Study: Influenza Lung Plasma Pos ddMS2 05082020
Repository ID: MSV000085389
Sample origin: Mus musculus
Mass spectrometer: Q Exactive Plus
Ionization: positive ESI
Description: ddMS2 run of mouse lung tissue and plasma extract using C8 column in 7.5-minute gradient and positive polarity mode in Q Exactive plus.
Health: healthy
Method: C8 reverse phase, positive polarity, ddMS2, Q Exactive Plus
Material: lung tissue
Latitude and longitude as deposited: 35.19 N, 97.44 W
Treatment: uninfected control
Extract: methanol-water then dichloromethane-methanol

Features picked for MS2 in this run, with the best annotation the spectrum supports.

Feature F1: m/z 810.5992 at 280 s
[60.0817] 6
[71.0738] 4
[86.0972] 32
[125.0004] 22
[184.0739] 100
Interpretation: Assigned ions: 184.0739 C5H15NO4P+, 125.0004 C2H6O4P+, 86.0972 C5H12N+, 60.0817 C3H10N+. [M+H]+ of PC 38:4, C46H84NO8P (rule-based lipid annotation). Sum composition; the individual chains are not resolved.

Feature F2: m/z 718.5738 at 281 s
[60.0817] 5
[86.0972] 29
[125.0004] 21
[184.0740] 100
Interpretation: Lipid: PC O-32:1 (C40H80NO7P, [M+H]+). Only the total of carbons and double bonds is known.

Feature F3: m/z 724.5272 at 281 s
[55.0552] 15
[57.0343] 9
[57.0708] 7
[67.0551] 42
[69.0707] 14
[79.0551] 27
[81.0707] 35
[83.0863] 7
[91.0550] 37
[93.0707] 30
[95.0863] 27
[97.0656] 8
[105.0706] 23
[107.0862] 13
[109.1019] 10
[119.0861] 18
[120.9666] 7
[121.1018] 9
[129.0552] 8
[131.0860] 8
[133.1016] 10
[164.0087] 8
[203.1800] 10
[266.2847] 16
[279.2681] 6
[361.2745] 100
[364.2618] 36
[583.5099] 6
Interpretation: Fragment formulas: 361.2745 C23H37O3+, 67.0551 C5H7+. Lipid PE O-36:5 (C41H74NO7P, [M+H]+); chains and positions are not fixed.

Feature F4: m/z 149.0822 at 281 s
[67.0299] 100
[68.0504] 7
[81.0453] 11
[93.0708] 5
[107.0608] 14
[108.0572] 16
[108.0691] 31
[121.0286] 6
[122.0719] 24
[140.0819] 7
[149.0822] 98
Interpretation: The ion is C7H9N4+.

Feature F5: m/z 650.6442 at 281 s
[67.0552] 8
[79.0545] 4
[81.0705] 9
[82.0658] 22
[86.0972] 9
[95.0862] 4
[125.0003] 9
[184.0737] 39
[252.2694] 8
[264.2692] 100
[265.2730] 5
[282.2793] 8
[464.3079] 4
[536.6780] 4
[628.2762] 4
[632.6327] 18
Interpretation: Lipid: Cer 18:1;O2/24:0 (C42H83NO3, [M+H]+). Double-bond positions are not determined.
